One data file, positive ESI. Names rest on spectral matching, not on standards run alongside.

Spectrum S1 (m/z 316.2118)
84.0809;0.256 = C5H10N+
101.0598;0.057 = C5H9O2+
112.0756;0.299 = C6H10NO+
130.0862;1.000 = C6H12NO2+
316.2111;0.250 = precursor
Best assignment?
Ion C16H30NO5+, likely [M+H]+ of C16H29NO5; structure open. Eluted at 170 s.

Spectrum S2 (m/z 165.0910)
91.0541;0.333 = C7H7+ loss of C3H6O2
93.0702;0.079 = C7H9+ loss of C3H4O2
119.0854;1.000 = C9H11+ loss of CH2O2
120.0810;0.034
120.0888;0.031
137.0959;0.250 = C9H13O+ loss of CO
142.9668;0.282
147.0805;0.120 = C10H11O+ loss of H2O
165.0910;0.092 = precursor
What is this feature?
Ion formula C10H13O2+; adduct and structure open. Eluted at 164 s.

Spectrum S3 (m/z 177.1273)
91.0540;0.141 = C7H7+ loss of C5H10O
93.0695;0.124 = C7H9+ loss of C5H8O
107.0854;0.109 = C8H11+ loss of C4H6O
117.0329;0.075
117.0699;0.089 = C9H9+ loss of C3H8O
119.0491;0.163 = C8H7O+ loss of C4H10
121.1011;0.157 = C9H13+ loss of C3H4O
131.0860;0.122 = C10H11+ loss of C2H6O
133.1008;0.397 = C10H13+ loss of C2H4O
135.0807;0.076 = C9H11O+ loss of C3H6
135.1165;0.152 = C10H15+ loss of C2H2O
145.0283;0.159
159.1170;0.144 = C12H15+ loss of H2O
177.1272;1.000 = precursor
What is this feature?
Ion formula C12H17O+; adduct and structure open. Eluted at 163 s.

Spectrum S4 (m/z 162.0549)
79.0541;0.010 = C6H7+ loss of C3HNO2
84.9596;0.011
91.0542;0.101 = C7H7+ loss of C2HNO2
105.0699;0.056
116.0495;0.058 = C8H6N+ loss of CH2O2
116.9663;0.012
117.0697;0.029
119.0854;0.073
133.1010;0.045
134.0597;0.085 = C8H8NO+ loss of CO
139.9820;0.037
143.0860;0.012
144.0444;0.066 = C9H6NO+ loss of H2O
162.0548;1.000 = precursor
Identity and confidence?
Ion C9H8NO2+, likely [M+H]+ of C9H7NO2; structure open. Eluted at 166 s.
Structure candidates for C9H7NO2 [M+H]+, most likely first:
  3-hydroxy-1H-quinolin-2-one, O=c1[nH]c2ccccc2cc1O 8%
  2,8-Quinolinediol, O=c1ccc2cccc(O)c2[nH]1 7%
  quinoline-2,6-diol, Oc1ccc2nc(O)ccc2c1 6%
  2,4-Quinolinediol, Oc1cc(O)c2ccccc2n1 5%
  not listed 74%

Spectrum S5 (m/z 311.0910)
107.0491;0.089 = C7H7O+
124.0757;0.035
145.0644;0.033
211.0757;0.043 = C14H11O2+
219.0814;0.045
247.0750;1.000 = C17H11O2+ loss of CH2O2 + H2O
247.1001;0.038
248.0785;0.041
249.0916;0.041 = C17H13O2+ loss of CH2O3
265.0855;0.152 = C17H13O3+ loss of CH2O2
269.0797;0.055 = C16H13O4+ loss of C2H2O
293.0794;0.045 = C18H13O4+ loss of H2O
311.0904;0.673 = precursor
What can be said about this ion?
Ion C18H15O5+, likely [M+H]+ of C18H14O5; structure open. Eluted at 191 s.

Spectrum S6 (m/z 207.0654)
73.9119;0.035
81.9479;0.032
91.0543;0.452 = C7H7+ benzyl/tropylium
119.0490;0.886 = C8H7O+ loss of C3H4O3
147.0438;0.717 = C9H7O2+ coumaroyl acylium
175.0389;1.000 = C10H7O3+ loss of CH4O
179.0704;0.038 = C10H11O3+ loss of CO
192.0415;0.273 = C10H8O4+•
207.0648;0.544 = precursor
Identity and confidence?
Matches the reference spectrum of Sinapic acid. Formula C11H12O5, ion [M+H-H2O]+, structure COc1cc(C=CC(=O)O)cc(OC)c1O. Stereochemistry is not determined. Compound class: Phenylpropanoids and polyketides / Cinnamic acids and derivatives. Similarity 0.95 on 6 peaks. Eluted at 176 s.

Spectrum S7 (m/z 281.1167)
107.0490;0.948 = C7H7O+
133.0642;0.249 = C9H9O+
145.0645;0.211 = C10H9O+
159.0806;0.047 = C11H11O+
161.0593;0.258 = C10H9O2+
175.0744;0.033
187.0749;0.280 = C12H11O2+ loss of C6H6O
219.0798;0.039 = C16H11O+ loss of C2H6O2
221.0967;0.029
235.1115;0.035
239.1058;0.121 = C16H15O2+ loss of C2H2O
263.0706;0.075
263.1055;0.338 = C18H15O2+ loss of H2O
281.1160;1.000 = precursor
What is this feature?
Ion formula C18H17O3+; adduct and structure open. Eluted at 195 s.

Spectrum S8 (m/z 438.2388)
72.0810;0.257 = C4H10N+
95.0196;0.032
147.0438;0.825 = C9H7O2+
155.0905;0.031
203.1178;0.129 = C12H15N2O+
204.1018;1.000 = C12H14NO2+
221.1290;0.069 = C12H17N2O2+
243.1506;0.036
274.1912;0.123 = C16H24N3O+
275.1757;0.198 = C16H23N2O2+
292.2014;0.587 = C16H26N3O2+
438.2395;0.396 = precursor
Which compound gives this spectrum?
C25H31N3O4, [M+H]+: Dicoumaroyl Spermidine or an isomer (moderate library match). Oc1ccc(C=CC(=O)NCCCCNCCCNC(=O)C=Cc2ccc(O)cc2)cc1. Compound class: Benzenoids > Benzene and substituted derivatives. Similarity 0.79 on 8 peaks. Eluted at 182 s.

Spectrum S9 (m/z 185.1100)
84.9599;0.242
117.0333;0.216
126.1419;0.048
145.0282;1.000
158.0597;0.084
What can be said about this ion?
Unknown. Eluted at 173 s.

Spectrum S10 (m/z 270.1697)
84.0810;0.106 = C5H10N+
112.1120;0.073 = C7H14N+
138.0916;0.035
234.1483;0.030
252.1591;1.000 = C14H22NO3+ loss of H2O
253.1622;0.071
270.1695;0.661 = precursor
Annotation?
Ion formula C14H24NO4+; adduct and structure open. Eluted at 187 s.
Structure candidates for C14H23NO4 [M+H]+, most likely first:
  O=C(O)CCCCCCCC(=O)C=CC=NCCO 14%
  CCCCCCCC(O)=C1C(=O)C(CCO)N=C1O (in silico) 3%
  not listed 83%

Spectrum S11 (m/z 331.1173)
123.0444;0.147 = C7H7O2+
149.0596;1.000 = C9H9O2+
161.0607;0.051
165.0552;0.135 = C9H9O3+
280.0751;0.030
295.0975;0.170
313.1064;0.192 = C18H17O5+ loss of H2O
331.1169;0.035 = precursor
What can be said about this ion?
Ion C18H19O6+, likely [M+H]+ of C18H18O6; structure open. Likely class: Furanoid lignans. Eluted at 180 s.
Structure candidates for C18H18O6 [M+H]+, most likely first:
  3,4-bis[(3,4-dihydroxyphenyl)methyl]oxolan-2-one, O=C1OCC(Cc2ccc(O)c(O)c2)C1Cc1ccc(O)c(O)c1 13%
  O=C1OCC(Cc2cc(O)cc(O)c2)C1Cc1cc(O)cc(O)c1 (in silico) 6%
  not listed 81%

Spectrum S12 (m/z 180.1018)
56.9653;0.027
110.0959;0.031 = C7H12N+ loss of C3H2O2
116.9716;0.037
119.0860;0.020 = C9H11+ loss of CH3NO2
120.0806;0.157 = C8H10N+ loss of C2H4O2
121.0885;0.075 = C8H11N+•
136.1121;0.030 = C9H14N+ loss of CO2
138.0911;0.186 = C8H12NO+ loss of C2H2O
138.9587;0.023
147.1911;0.020
156.9693;0.079
162.0909;0.035 = C10H12NO+ loss of H2O
174.9852;0.023
180.1017;1.000 = precursor
Annotation?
Ion formula C10H14NO2+; adduct and structure open. Eluted at 190 s.

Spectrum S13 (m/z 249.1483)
95.0854;0.088 = C7H11+
105.0700;0.103 = C8H9+
107.0857;0.111 = C8H11+
145.1009;0.136 = C11H13+
149.0957;0.096 = C10H13O+
150.1276;0.099
161.1326;0.140 = C12H17+ loss of C3H4O3
163.1125;0.101 = C11H15O+ loss of C4H6O2
185.1331;0.304 = C14H17+ loss of CH2O2 + H2O
189.1275;0.862 = C13H17O+ loss of C2H4O2
191.1054;0.086
203.1431;0.458 = C14H19O+ loss of CH2O2
231.1378;1.000 = C15H19O2+ loss of H2O
249.1478;0.792 = precursor
What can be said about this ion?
Ion formula C15H21O3+; adduct and structure open. Eluted at 177 s.

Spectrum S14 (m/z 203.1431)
119.0854;0.518 = C9H11+ loss of C5H8O
120.0884;0.033
133.0646;0.040
157.1008;0.033
159.1167;1.000 = C12H15+ loss of C2H4O
160.1204;0.058
185.1326;0.049 = C14H17+ loss of H2O
203.1427;0.317 = precursor
Identity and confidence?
Ion formula C14H19O+; adduct and structure open. Eluted at 177 s.

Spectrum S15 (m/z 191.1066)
67.0544;0.148 = C5H7+
79.0543;0.119 = C6H7+
91.0542;0.091 = C7H7+
93.0698;0.123 = C7H9+ loss of C5H6O2
107.0854;0.091 = C8H11+ loss of C4H4O2
119.0852;0.177 = C9H11+ loss of C3H4O2
131.0854;0.724 = C10H11+ loss of C2H4O2
135.1168;0.276 = C10H15+ loss of C2O2
145.1010;0.542 = C11H13+ loss of CH2O2
147.0803;0.176 = C10H11O+ loss of C2H4O
149.0960;0.500 = C10H13O+ loss of C2H2O
163.1117;1.000 = C11H15O+ loss of CO
173.0957;0.214 = C12H13O+ loss of H2O
191.1064;0.764 = precursor
Best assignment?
Ion formula C12H15O2+; adduct and structure open. Eluted at 160 s.

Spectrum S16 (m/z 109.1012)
55.0546;0.069 = C4H7+ loss of C4H6
67.0545;1.000 = C5H7+ loss of C3H6
72.9374;0.106
77.9990;0.077
79.0544;0.091 = C6H7+ loss of C2H6
81.0700;0.318 = C6H9+ loss of C2H4
86.0065;0.060
87.0040;0.583
96.0091;0.064
109.1011;0.773 = precursor
Annotation?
Ion formula C8H13+; adduct and structure open. Eluted at 179 s.

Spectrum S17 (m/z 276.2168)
81.0700;0.084 = C6H9+
84.0815;0.038 = C5H10N+
101.0597;0.226 = C5H9O2+
113.9224;0.041
127.0761;0.041 = C7H11O2+
141.1274;0.057 = C9H17O+
158.1535;0.043 = C9H20NO+
174.1122;0.094 = C8H16NO3+
191.9318;0.040
217.9348;0.038
233.0916;0.044
240.1943;0.067
258.2059;0.624 = C14H28NO3+ loss of H2O
276.2169;1.000 = precursor
Best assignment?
Ion C14H30NO4+, likely [M+H]+ of C14H29NO4; structure open. Eluted at 163 s.

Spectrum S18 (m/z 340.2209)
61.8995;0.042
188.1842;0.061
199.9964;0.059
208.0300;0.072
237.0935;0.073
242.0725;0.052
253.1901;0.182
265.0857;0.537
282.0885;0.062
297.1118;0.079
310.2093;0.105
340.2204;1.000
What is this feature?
No annotation. Eluted at 184 s.

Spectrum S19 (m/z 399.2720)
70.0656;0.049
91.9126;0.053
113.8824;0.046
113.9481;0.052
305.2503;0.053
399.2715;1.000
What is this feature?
No annotation. Eluted at 182 s.

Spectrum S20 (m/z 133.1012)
55.0546;0.034
67.0545;0.088 = C5H7+ loss of C5H6
72.9374;0.090
79.0543;0.080 = C6H7+ loss of C4H6
90.9477;0.043
91.0542;0.882 = C7H7+ loss of C3H6
92.9001;0.039
105.0698;0.994 = C8H9+ loss of C2H4
106.0728;0.034
131.0852;0.077
133.1010;1.000 = precursor
Best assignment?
Ion formula C10H13+; adduct and structure open. Eluted at 165 s.

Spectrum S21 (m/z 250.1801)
55.0546;0.167 = C4H7+
83.0492;0.037 = C5H7O+
101.0596;0.200 = C5H9O2+
118.0463;0.032
150.1278;0.673 = C10H16N+
202.7883;0.028
250.1799;1.000 = precursor
Identity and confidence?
Ion formula C15H24NO2+; adduct and structure open. Eluted at 173 s.

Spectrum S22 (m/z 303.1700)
124.0756;0.228 = C7H10NO+
138.0917;0.038
180.1017;1.000 = C10H14NO2+
181.1049;0.056
239.0948;0.102 = C15H13NO2+•
257.1072;0.034
303.1691;0.037 = precursor
Annotation?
Best ion formula, uncertain: C17H23N2O3+. Eluted at 189 s.

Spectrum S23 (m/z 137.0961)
56.9651;0.029
67.0545;0.104 = C5H7+ loss of C4H6O
69.0337;0.018 = C4H5O+ loss of C5H8
79.0544;0.017 = C6H7+ loss of C3H6O
81.0700;0.047 = C6H9+ loss of C3H4O
91.0542;0.272 = C7H7+ loss of C2H6O
93.0698;0.091 = C7H9+ loss of C2H4O
95.0490;0.020 = C6H7O+ loss of C3H6
95.0853;0.079 = C7H11+ loss of C2H2O
96.0442;0.023
109.0646;0.050 = C7H9O+ loss of C2H4
109.1010;0.068 = C8H13+ loss of CO
119.0854;0.198 = C9H11+ loss of H2O
137.0959;1.000 = precursor
What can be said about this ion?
Ion formula C9H13O+; adduct and structure open. Eluted at 165 s.

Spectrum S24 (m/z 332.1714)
54.9526;0.038
172.0616;0.048 = C8H6N5+
296.1503;0.075 = C16H18N5O+ loss of 2 H2O
314.1603;0.648 = C16H20N5O2+ loss of H2O
317.0905;0.062
332.1710;1.000 = precursor
What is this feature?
Formula C16H21N5O3 ([M+H]+), rings plus double bonds: 9. No structure assigned. Eluted at 174 s.

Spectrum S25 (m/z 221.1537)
93.0698;0.147 = C7H9+
105.0699;0.228 = C8H9+
107.0854;0.121 = C8H11+
119.0854;0.270 = C9H11+
121.1013;0.281 = C9H13+
123.0804;0.057 = C8H11O+ loss of C6H10O
133.1011;0.167 = C10H13+ loss of C4H8O2
147.1174;0.059 = C11H15+ loss of C3H6O2
159.1169;0.198 = C12H15+ loss of C2H6O2
161.1325;1.000 = C12H17+ loss of C2H4O2
162.1367;0.066
175.1481;0.253 = C13H19+ loss of CH2O2
203.1431;0.212 = C14H19O+ loss of H2O
221.1528;0.345 = precursor
What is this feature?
Ion C14H21O2+, likely [M+H]+ of C14H20O2; structure open. Eluted at 178 s.

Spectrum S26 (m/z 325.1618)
72.0172;0.037
78.0124;0.032
244.0426;0.060
263.1613;1.000 = C14H24NaO3+ loss of CH2O3
264.1656;0.059
307.1501;0.282 = C15H24NaO5+ loss of H2O
325.1607;0.351 = precursor
What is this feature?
Ion C15H26NaO6+, likely [M+Na]+ of C15H26O6; structure open. Eluted at 177 s.

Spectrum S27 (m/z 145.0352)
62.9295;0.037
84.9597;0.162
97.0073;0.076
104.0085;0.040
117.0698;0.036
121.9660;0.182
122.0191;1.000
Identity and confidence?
Unknown. Eluted at 166 s.

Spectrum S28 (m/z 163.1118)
67.0545;0.055 = C5H7+ loss of C6H8O
79.0543;0.199 = C6H7+ loss of C5H8O
81.0699;0.071 = C6H9+ loss of C5H6O
91.0542;0.069 = C7H7+ loss of C4H8O
93.0698;0.277 = C7H9+ loss of C4H6O
97.0646;0.022 = C6H9O+ loss of C5H6
105.0694;0.026 = C8H9+ loss of C3H6O
107.0854;0.216 = C8H11+ loss of C3H4O
117.0695;0.043 = C9H9+ loss of C2H6O
119.0854;0.337 = C9H11+ loss of C2H4O
121.1011;0.047 = C9H13+ loss of C2H2O
135.1166;0.403 = C10H15+ loss of CO
145.1009;0.146 = C11H13+ loss of H2O
163.1116;1.000 = precursor
What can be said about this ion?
Ion formula C11H15O+; adduct and structure open. Eluted at 160 s.

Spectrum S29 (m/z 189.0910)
91.0542;0.148 = C7H7+ loss of C5H6O2
105.0700;0.053 = C8H9+ loss of C4H4O2
117.0696;0.116 = C9H9+ loss of C3H4O2
119.0854;0.047 = C9H11+ loss of C3H2O2
128.0620;0.040
133.0650;0.097 = C9H9O+ loss of C3H4O
133.1014;0.134 = C10H13+ loss of C2O2
143.0853;0.295 = C11H11+ loss of CH2O2
145.1012;0.047 = C11H13+ loss of CO2
147.0806;0.050 = C10H11O+ loss of C2H2O
161.0959;1.000 = C11H13O+ loss of CO
162.0549;0.349
171.0806;0.067 = C12H11O+ loss of H2O
189.0908;0.651 = precursor
What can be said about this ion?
Ion formula C12H13O2+; adduct and structure open. Eluted at 165 s.
Structure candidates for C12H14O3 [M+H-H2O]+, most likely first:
  7-(5-oxocyclopenten-1-yl)hept-5-ynoic acid, O=C(O)CCCC#CCC1=CCCC1=O 7%
  9-butylidene-8,10-dioxatricyclo[4.3.1.01,6]dec-4-en-7-one, CCCC=C1OC(=O)C23C=CCCC12O3 3%
  not listed 90%

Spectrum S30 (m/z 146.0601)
84.0809;0.071
91.0544;0.101 = C7H7+ loss of C2HNO
105.0697;0.058
118.0650;1.000 = C8H8N+ loss of CO
119.0688;0.058
122.0192;0.496
123.9643;0.110
124.0148;0.066
128.9509;0.110
146.0599;0.404 = precursor
Best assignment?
Ion formula C9H8NO+; adduct and structure open. Likely class: Indoles and derivatives. Eluted at 180 s.

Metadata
Organism: Mus musculus
Acquired on: Q Exactive
Treatment: MV
Latitude and longitude as deposited: 42.06 N, 87.67 W
Strain: C57BL/6N
Method: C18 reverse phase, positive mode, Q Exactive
Extract: methanol-water (1:1)
Time: necropsy
Material: stool
Sleep: ad libitum
Data set: ONR Primary - Stool
